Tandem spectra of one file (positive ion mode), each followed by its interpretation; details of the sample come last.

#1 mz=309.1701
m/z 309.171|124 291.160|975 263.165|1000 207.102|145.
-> Likely formula C17H24O5 ([M+H]+, ion C17H25O5+). (p = 0.94). Retention 9.3 min.
Fragment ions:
  309.171 C17H25O5+ (precursor)
  291.160 C17H23O4+
  263.165 C16H23O3+
  207.102 C12H15O3+

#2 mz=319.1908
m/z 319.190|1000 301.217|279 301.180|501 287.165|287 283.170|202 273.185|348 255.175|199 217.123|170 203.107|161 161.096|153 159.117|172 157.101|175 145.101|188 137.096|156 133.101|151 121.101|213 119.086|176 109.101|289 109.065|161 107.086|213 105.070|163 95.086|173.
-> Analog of parthenolide (C=C1C(=O)OC2C1CCC(C)=CCCC1(C)OC21); mass difference +70.0419, +C4H6O. (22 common, 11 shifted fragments) That gives C19H26O4 ([M+H]+). Treat the relationship as a lead only. Retention 9.4 min.
Fragment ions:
  319.190 C19H27O4+ (precursor)
  301.180 C19H25O3+
  283.170 C19H23O2+
  273.185 C18H25O2+
  255.175 C18H23O+
  217.123 C14H17O2+
  203.107 C13H15O2+
  161.096 C11H13O+
  159.117 C12H15+
  157.101 C12H13+
  145.101 C11H13+
  137.096 C9H13O+
  133.101 C10H13+
  121.101 C9H13+
  119.086 C9H11+
  109.101 C8H13+
  109.065 C7H9O+
  107.086 C8H11+
  105.070 C8H9+
  95.086 C7H11+

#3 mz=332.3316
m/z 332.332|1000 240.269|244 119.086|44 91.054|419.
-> [M]+ of C23H42N: Benzyl-dimethyl-tetradecylammonium, CCCCCCCCCCCCCC[N+](C)(C)Cc1ccccc1, or an isomer much like it. Class: Benzene and substituted derivatives. (p = 0.94). Retention 9.5 min.
Fragment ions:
  332.332 C23H42N+ (precursor)
  240.269 C16H34N+
  119.086 C9H11+
  91.054 C7H7+
Possible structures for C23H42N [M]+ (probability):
  0.94 Benzyl-dimethyl-tetradecylammonium, CCCCCCCCCCCCCC[N+](C)(C)Cc1ccccc1
  0.06 not listed

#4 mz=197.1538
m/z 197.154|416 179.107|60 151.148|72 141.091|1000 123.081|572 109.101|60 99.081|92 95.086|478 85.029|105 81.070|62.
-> Ion formula C12H21O2+; adduct and structure open. (p = 1.00). Retention 9.5 min.
Fragment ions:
  197.154 C12H21O2+ (precursor)
  151.148 C11H19+
  141.091 C8H13O2+
  123.081 C8H11O+
  109.101 C8H13+
  99.081 C6H11O+
  95.086 C7H11+
  85.029 C4H5O2+
  81.070 C6H9+

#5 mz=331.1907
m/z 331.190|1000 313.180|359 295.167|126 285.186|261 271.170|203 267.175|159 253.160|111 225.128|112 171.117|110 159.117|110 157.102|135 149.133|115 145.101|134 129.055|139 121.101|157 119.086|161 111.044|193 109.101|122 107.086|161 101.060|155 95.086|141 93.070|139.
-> Ion formula C20H27O4+; adduct and structure open. (p = 0.99). Retention 9.2 min.
Fragment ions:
  331.190 C20H27O4+ (precursor)
  313.180 C20H25O3+
  285.186 C19H25O2+
  271.170 C18H23O2+
  267.175 C19H23O+
  225.128 C16H17O+
  171.117 C13H15+
  159.117 C12H15+
  157.102 C12H13+
  149.133 C11H17+
  145.101 C11H13+
  129.055 C6H9O3+
  121.101 C9H13+
  119.086 C9H11+
  111.044 C6H7O2+
  109.101 C8H13+
  107.086 C8H11+
  101.060 C5H9O2+
  95.086 C7H11+
  93.070 C7H9+

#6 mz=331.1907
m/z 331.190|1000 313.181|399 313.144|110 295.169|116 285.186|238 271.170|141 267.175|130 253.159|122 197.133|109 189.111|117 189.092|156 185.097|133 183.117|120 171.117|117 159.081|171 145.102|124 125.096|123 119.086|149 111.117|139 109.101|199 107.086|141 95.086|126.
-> Ion formula C20H27O4+; adduct and structure open. (p = 1.00). Retention 9.0 min.
Fragment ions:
  331.190 C20H27O4+ (precursor)
  313.181 C20H25O3+
  295.169 C20H23O2+
  285.186 C19H25O2+
  271.170 C18H23O2+
  267.175 C19H23O+
  253.159 C18H21O+
  197.133 C15H17+
  189.092 C12H13O2+
  185.097 C13H13O+
  183.117 C14H15+
  171.117 C13H15+
  159.081 C11H11O+
  145.102 C11H13+
  125.096 C8H13O+
  119.086 C9H11+
  111.117 C8H15+
  109.101 C8H13+
  107.086 C8H11+
  95.086 C7H11+

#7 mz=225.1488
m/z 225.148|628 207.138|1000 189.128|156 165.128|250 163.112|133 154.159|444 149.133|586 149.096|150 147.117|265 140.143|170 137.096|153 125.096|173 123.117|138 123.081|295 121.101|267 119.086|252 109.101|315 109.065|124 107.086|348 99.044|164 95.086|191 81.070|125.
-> Likely formula C13H20O3 ([M+H]+, ion C13H21O3+). (p = 0.91). Retention 9.5 min.
Fragment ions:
  225.148 C13H21O3+ (precursor)
  207.138 C13H19O2+
  189.128 C13H17O+
  165.128 C11H17O+
  163.112 C11H15O+
  149.133 C11H17+
  149.096 C10H13O+
  147.117 C11H15+
  137.096 C9H13O+
  125.096 C8H13O+
  123.117 C9H15+
  123.081 C8H11O+
  121.101 C9H13+
  119.086 C9H11+
  109.101 C8H13+
  109.065 C7H9O+
  107.086 C8H11+
  99.044 C5H7O2+
  95.086 C7H11+
  81.070 C6H9+

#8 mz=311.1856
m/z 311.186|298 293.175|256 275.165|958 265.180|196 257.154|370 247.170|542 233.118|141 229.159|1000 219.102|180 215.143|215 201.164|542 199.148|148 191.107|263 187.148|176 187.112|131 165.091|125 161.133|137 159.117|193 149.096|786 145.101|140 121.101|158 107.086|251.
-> Ion formula C17H27O5+; adduct and structure open. (p = 1.00). Retention 9.0 min.
Fragment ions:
  311.186 C17H27O5+ (precursor)
  293.175 C17H25O4+
  275.165 C17H23O3+
  265.180 C16H25O3+
  257.154 C17H21O2+
  247.170 C16H23O2+
  233.118 C14H17O3+
  229.159 C16H21O+
  215.143 C15H19O+
  201.164 C15H21+
  199.148 C15H19+
  191.107 C12H15O2+
  187.148 C14H19+
  165.091 C10H13O2+
  161.133 C12H17+
  159.117 C12H15+
  149.096 C10H13O+
  145.101 C11H13+
  121.101 C9H13+
  107.086 C8H11+

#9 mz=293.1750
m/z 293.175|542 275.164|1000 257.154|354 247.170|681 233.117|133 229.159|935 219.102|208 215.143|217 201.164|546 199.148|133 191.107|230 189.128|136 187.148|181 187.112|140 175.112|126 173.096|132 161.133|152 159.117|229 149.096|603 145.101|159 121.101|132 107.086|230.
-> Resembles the [M+H]+ spectrum of parthenolide (C=C1C(=O)OC2C1CCC(C)=CCCC1(C)OC21, m/z 249.1485); the precursor differs by +C2H4O. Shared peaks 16, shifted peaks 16. Likely C17H24O4, observed as [M+H]+. The link is tentative. May be an in-source fragment of scan 8. Retention 9.0 min.
Fragment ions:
  293.175 C17H25O4+ (precursor)
  275.164 C17H23O3+
  257.154 C17H21O2+
  247.170 C16H23O2+
  233.117 C14H17O3+
  229.159 C16H21O+
  219.102 C13H15O3+
  215.143 C15H19O+
  191.107 C12H15O2+
  189.128 C13H17O+
  187.148 C14H19+
  187.112 C13H15O+
  175.112 C12H15O+
  173.096 C12H13O+
  161.133 C12H17+
  159.117 C12H15+
  149.096 C10H13O+
  145.101 C11H13+
  121.101 C9H13+
  107.086 C8H11+

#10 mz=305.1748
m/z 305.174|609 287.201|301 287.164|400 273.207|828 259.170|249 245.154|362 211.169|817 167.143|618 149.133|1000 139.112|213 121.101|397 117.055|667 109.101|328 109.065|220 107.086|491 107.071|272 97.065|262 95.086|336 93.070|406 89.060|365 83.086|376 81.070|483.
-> Ion formula C18H25O4+; adduct and structure open. (p = 0.99). Retention 9.5 min.
Fragment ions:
  305.174 C18H25O4+ (precursor)
  287.164 C18H23O3+
  259.170 C17H23O2+
  245.154 C16H21O2+
  167.143 C11H19O+
  149.133 C11H17+
  139.112 C9H15O+
  121.101 C9H13+
  117.055 C5H9O3+
  109.101 C8H13+
  109.065 C7H9O+
  107.086 C8H11+
  107.071 C4H11O3+
  97.065 C6H9O+
  95.086 C7H11+
  93.070 C7H9+
  83.086 C6H11+
  81.070 C6H9+

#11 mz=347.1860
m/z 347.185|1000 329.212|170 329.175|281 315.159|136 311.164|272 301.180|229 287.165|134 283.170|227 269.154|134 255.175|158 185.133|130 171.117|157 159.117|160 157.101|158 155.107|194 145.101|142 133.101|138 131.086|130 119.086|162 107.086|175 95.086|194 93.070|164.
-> Ion formula C20H27O5+; adduct and structure open. (p = 1.00). Retention 9.2 min.
Fragment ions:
  347.185 C20H27O5+ (precursor)
  329.175 C20H25O4+
  315.159 C19H23O4+
  311.164 C20H23O3+
  301.180 C19H25O3+
  287.165 C18H23O3+
  283.170 C19H23O2+
  269.154 C18H21O2+
  255.175 C18H23O+
  185.133 C14H17+
  171.117 C13H15+
  159.117 C12H15+
  157.101 C12H13+
  155.107 C9H15O2+
  145.101 C11H13+
  133.101 C10H13+
  131.086 C10H11+
  119.086 C9H11+
  107.086 C8H11+
  95.086 C7H11+
  93.070 C7H9+

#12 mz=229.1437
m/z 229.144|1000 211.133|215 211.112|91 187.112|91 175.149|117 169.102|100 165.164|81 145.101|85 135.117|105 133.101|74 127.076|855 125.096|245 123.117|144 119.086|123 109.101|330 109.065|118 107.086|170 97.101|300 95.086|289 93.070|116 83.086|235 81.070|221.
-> Ion formula C12H21O4+; adduct and structure open. (p = 1.00). Retention 9.1 min.
Fragment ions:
  229.144 C12H21O4+ (precursor)
  211.133 C12H19O3+
  145.101 C11H13+
  135.117 C10H15+
  133.101 C10H13+
  127.076 C7H11O2+
  125.096 C8H13O+
  123.117 C9H15+
  119.086 C9H11+
  109.101 C8H13+
  109.065 C7H9O+
  107.086 C8H11+
  97.101 C7H13+
  95.086 C7H11+
  93.070 C7H9+
  83.086 C6H11+
  81.070 C6H9+

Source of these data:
Source given for the study: environmental samples
Acquired on: Q Exactive
Material: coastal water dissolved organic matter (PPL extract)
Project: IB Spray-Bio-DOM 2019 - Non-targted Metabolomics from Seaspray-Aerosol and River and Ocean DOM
